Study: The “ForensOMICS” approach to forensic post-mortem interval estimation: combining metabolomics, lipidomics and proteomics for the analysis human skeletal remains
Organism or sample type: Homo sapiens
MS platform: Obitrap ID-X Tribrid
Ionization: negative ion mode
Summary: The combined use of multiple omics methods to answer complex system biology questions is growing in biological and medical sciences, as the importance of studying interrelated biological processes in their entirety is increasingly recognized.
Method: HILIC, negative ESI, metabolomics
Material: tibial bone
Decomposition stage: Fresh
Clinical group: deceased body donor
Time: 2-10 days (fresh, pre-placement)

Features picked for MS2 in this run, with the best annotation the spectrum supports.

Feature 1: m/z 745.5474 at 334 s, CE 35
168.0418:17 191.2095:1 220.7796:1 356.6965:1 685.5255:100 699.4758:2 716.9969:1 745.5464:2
SM 34:2;O2, C39H77N2O6P, [M+HCOO]-; sphingomyelin by its class-specific fragments.
Annotated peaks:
  168.0418 = C4H11NO4P-
  685.5255 = C38H74N2O6P- loss of C2H4O2
  745.5464 = C40H78N2O8P- precursor

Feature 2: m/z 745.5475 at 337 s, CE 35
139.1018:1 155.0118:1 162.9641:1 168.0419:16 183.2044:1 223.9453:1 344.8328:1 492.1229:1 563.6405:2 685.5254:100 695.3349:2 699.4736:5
Lipid: SM 34:2;O2 (C39H77N2O6P, [M+HCOO]-).
Annotated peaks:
  168.0419 = C4H11NO4P-
  685.5254 = C38H74N2O6P- loss of C2H4O2

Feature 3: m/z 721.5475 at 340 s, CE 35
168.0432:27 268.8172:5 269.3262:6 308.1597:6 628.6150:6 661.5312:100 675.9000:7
Lipid: SM 32:0;O2 (C37H77N2O6P, [M+HCOO]-).
Annotated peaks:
  308.1597 = C13H27NO5P-

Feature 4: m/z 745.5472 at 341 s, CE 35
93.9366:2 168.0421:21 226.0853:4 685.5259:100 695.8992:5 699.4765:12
Lipid: SM 34:2;O2 (C39H77N2O6P, [M+HCOO]-). Sum composition; the individual chains are not resolved.
Annotated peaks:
  168.0421 = C4H11NO4P-
  685.5259 = C38H74N2O6P- loss of C2H4O2

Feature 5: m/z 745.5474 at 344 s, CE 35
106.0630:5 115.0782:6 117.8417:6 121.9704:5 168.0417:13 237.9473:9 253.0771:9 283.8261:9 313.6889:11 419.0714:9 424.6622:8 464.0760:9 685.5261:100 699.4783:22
Lipid: SM 34:2;O2 (C39H77N2O6P, [M+HCOO]-).
Annotated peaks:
  168.0417 = C4H11NO4P-
  685.5261 = C38H74N2O6P- loss of C2H4O2

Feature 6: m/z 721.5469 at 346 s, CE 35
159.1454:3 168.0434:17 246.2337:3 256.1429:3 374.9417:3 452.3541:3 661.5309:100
[M+HCOO]- of SM 32:0;O2, C37H77N2O6P (rule-based lipid annotation).

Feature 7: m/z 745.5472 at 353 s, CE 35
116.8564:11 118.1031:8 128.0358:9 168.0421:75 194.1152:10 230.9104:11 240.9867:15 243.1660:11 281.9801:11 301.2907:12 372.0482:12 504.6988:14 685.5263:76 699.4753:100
sphingomyelin; SM 34:2;O2; C39H77N2O6P; [M+HCOO]-.
Annotated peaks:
  128.0358 = C5H6NO3-
  168.0421 = C4H11NO4P-
  240.9867 = C4H6N2O8P-
  301.2907 = C22H37-
  685.5263 = C38H74N2O6P- loss of C2H4O2

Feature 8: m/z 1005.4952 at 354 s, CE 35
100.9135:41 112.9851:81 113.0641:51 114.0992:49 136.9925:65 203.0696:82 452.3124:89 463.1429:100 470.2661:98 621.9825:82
No confident match or formula.

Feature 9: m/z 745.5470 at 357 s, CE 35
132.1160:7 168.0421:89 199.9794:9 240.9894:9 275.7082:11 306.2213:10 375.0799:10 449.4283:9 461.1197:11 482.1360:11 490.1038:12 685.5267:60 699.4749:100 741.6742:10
SM 34:2;O2, C39H77N2O6P, [M+HCOO]-; sphingomyelin by its class-specific fragments.
Annotated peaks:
  168.0421 = C4H11NO4P-
  240.9894 = C9H6O6P-
  685.5267 = C38H74N2O6P- loss of C2H4O2

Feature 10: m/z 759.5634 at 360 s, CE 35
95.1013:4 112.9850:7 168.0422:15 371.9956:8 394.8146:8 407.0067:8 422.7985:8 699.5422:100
SM 35:2;O2, C40H79N2O6P, [M+HCOO]-; sphingomyelin by its class-specific fragments.
Annotated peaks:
  168.0422 = C4H11NO4P-
  699.5422 = C39H76N2O6P- loss of C2H4O2

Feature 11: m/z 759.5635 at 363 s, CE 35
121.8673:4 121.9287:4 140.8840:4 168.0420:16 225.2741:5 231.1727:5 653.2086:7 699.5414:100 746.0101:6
Level 3: SM 35:2;O2 | C40H79N2O6P | [M+HCOO]-.
Annotated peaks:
  168.0420 = C4H11NO4P-
  699.5414 = C39H76N2O6P- loss of C2H4O2

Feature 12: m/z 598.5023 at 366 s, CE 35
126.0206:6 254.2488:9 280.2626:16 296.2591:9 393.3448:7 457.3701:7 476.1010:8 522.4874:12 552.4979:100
The ion is C35H68NO6-.
Annotated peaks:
  126.0206 = C5H4NO3-
  254.2488 = C16H32NO-
  280.2626 = C18H34NO-
  296.2591 = C18H34NO2-
  522.4874 = C33H64NO3- loss of C2H4O3
  552.4979 = C34H66NO4- loss of CH2O2

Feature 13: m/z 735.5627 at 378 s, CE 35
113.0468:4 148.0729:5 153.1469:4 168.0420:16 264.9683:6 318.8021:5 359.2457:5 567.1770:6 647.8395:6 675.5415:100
sphingomyelin; SM 33:0;O2; C38H79N2O6P; [M+HCOO]-.
Annotated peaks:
  168.0420 = C4H11NO4P-
  675.5415 = C37H76N2O6P- loss of C2H4O2

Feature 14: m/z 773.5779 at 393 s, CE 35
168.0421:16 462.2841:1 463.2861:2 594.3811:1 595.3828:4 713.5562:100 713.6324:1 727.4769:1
[M+HCOO]- of SM 36:2;O2, C41H81N2O6P (rule-based lipid annotation).
Annotated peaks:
  168.0421 = C4H11NO4P-
  713.5562 = C40H78N2O6P- loss of C2H4O2

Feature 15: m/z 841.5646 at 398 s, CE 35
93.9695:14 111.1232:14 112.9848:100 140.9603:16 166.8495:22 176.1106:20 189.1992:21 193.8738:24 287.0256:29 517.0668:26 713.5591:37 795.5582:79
The ion is C43H83N2NaO10P-. This ion alone may not settle the call.
Annotated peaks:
  112.9848 = C2H2NaO4-
  140.9603 = CH2O6P-
  795.5582 = C42H81N2NaO8P- loss of CH2O2

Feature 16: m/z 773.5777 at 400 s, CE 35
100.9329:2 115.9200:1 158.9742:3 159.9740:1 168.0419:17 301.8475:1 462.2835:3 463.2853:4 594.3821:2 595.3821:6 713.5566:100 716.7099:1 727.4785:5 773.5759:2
Fragments are those of a sphingomyelin. Mass fits SM 36:2;O2, C41H81N2O6P, as [M+HCOO]-.
Annotated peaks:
  168.0419 = C4H11NO4P-
  713.5566 = C40H78N2O6P- loss of C2H4O2
  773.5759 = C42H82N2O8P- precursor

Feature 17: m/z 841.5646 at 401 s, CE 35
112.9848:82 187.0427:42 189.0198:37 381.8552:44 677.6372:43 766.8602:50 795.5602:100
The ion is C43H83N2NaO10P-. This ion alone may not settle the call.
Annotated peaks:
  112.9848 = C2H2NaO4-
  795.5602 = C42H81N2NaO8P- loss of CH2O2

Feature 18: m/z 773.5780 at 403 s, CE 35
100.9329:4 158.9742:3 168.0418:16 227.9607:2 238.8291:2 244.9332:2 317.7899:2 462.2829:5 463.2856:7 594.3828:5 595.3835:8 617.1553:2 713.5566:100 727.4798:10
SM 36:2;O2, C41H81N2O6P, [M+HCOO]-; sphingomyelin by its class-specific fragments.
Annotated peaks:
  168.0418 = C4H11NO4P-
  463.2856 = C23H44O7P-
  713.5566 = C40H78N2O6P- loss of C2H4O2

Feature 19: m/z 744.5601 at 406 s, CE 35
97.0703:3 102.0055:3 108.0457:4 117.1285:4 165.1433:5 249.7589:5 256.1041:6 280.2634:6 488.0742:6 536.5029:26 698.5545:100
The ion is C41H78NO10-. Class: Sphingolipids.
Annotated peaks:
  256.1041 = C8H18NO8-
  280.2634 = C18H34NO-
  536.5029 = C34H66NO3-
  698.5545 = C40H76NO8- loss of CH2O2

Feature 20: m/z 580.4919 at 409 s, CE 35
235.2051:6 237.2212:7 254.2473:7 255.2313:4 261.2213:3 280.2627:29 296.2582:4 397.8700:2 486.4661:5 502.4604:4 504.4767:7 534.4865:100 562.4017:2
The ion is C35H66NO5-. Class: Fatty Acyls.
Annotated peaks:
  235.2051 = C16H27O-
  237.2212 = C16H29O-
  254.2473 = C16H32NO-
  280.2627 = C18H34NO-
  486.4661 = C33H60NO- loss of C2H6O4
  502.4604 = C33H60NO2- loss of C2H6O3
  504.4767 = C33H62NO2- loss of C2H4O3
  534.4865 = C34H64NO3- loss of CH2O2

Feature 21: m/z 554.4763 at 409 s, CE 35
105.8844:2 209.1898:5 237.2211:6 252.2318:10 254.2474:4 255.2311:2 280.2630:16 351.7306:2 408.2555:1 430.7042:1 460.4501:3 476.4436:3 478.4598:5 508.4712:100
The ion is C33H64NO5-.
Annotated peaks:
  209.1898 = C14H25O-
  237.2211 = C16H29O-
  252.2318 = C16H30NO-
  254.2474 = C16H32NO-
  280.2630 = C18H34NO-
  478.4598 = C31H60NO2- loss of C2H4O3
  508.4712 = C32H62NO3- loss of CH2O2

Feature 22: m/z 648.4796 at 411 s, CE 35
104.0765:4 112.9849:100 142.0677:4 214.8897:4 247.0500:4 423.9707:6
The ion is C36H67NNaO7-. This ion alone may not settle the call.
Annotated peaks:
  112.9849 = C2H2NaO4-

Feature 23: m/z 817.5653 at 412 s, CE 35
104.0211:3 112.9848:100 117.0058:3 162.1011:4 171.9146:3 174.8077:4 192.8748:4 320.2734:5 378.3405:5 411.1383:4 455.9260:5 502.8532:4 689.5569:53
The ion is C41H83N2NaO10P-. This ion alone may not settle the call.
Annotated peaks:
  112.9848 = C2H2NaO4-

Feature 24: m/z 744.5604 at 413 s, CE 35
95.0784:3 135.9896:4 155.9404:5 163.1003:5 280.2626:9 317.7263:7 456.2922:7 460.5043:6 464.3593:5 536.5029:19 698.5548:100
The ion is C41H78NO10-.
Annotated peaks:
  135.9896 = C2H2NO6-
  280.2626 = C18H34NO-
  464.3593 = C24H50NO7-
  536.5029 = C34H66NO3-
  698.5548 = C40H76NO8- loss of CH2O2

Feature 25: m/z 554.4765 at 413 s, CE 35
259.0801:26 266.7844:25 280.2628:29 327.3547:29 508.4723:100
The ion is C33H64NO5-. Class: Sphingolipids.
Annotated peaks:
  280.2628 = C18H34NO-
  508.4723 = C32H62NO3- loss of CH2O2

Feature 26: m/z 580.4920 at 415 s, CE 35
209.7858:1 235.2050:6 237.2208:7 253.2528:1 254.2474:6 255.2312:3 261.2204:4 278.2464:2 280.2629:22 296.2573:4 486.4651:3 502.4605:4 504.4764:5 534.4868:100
The ion is C35H66NO5-. Class: Fatty Acyls.
Annotated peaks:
  235.2050 = C16H27O-
  237.2208 = C16H29O-
  254.2474 = C16H32NO-
  280.2629 = C18H34NO-
  504.4764 = C33H62NO2- loss of C2H4O3
  534.4868 = C34H64NO3- loss of CH2O2

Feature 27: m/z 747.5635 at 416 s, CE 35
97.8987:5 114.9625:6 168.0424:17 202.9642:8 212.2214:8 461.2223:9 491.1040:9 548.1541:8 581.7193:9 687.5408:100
Level 3: SM 34:1;O2 | C39H79N2O6P | [M+HCOO]-. Sum composition; the individual chains are not resolved.
Annotated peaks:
  168.0424 = C4H11NO4P-
  687.5408 = C38H76N2O6P- loss of C2H4O2

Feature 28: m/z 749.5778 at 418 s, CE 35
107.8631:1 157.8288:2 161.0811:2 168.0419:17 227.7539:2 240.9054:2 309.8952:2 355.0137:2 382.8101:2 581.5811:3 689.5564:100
[M+HCOO]- of SM 34:0;O2, C39H81N2O6P (rule-based lipid annotation).
Annotated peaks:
  168.0419 = C4H11NO4P-
  689.5564 = C38H78N2O6P- loss of C2H4O2

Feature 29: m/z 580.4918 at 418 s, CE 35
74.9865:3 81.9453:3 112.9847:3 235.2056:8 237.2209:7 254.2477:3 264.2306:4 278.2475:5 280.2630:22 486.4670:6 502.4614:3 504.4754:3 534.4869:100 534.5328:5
The ion is C35H66NO5-. Class: Fatty Acyls.
Annotated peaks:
  235.2056 = C16H27O-
  237.2209 = C16H29O-
  264.2306 = C17H30NO-
  278.2475 = C18H32NO-
  280.2630 = C18H34NO-
  486.4670 = C33H60NO- loss of C2H6O4
  534.4869 = C34H64NO3- loss of CH2O2

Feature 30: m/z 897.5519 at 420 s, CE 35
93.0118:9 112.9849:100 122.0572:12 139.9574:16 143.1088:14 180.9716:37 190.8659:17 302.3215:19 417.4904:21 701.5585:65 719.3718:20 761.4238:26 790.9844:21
Unknown.

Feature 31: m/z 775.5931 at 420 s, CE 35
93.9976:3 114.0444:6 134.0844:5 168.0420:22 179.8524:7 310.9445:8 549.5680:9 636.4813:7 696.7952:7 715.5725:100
Fragments are those of a sphingomyelin. Mass fits SM 36:1;O2, C41H83N2O6P, as [M+HCOO]-. Only the total of carbons and double bonds is known.
Annotated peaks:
  168.0420 = C4H11NO4P-
  549.5680 = C36H73N2O-
  715.5725 = C40H80N2O6P- loss of C2H4O2

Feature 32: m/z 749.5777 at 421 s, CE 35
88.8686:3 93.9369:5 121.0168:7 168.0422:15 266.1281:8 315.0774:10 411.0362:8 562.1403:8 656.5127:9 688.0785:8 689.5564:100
Level 3: SM 34:0;O2 | C39H81N2O6P | [M+HCOO]-. Only the total of carbons and double bonds is known.
Annotated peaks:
  168.0422 = C4H11NO4P-
  689.5564 = C38H78N2O6P- loss of C2H4O2

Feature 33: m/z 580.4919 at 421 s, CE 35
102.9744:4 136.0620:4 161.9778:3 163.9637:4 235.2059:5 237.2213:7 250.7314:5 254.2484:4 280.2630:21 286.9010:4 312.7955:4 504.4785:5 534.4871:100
The ion is C35H66NO5-.
Annotated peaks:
  235.2059 = C16H27O-
  237.2213 = C16H29O-
  254.2484 = C16H32NO-
  280.2630 = C18H34NO-
  504.4785 = C33H62NO2- loss of C2H4O3
  534.4871 = C34H64NO3- loss of CH2O2
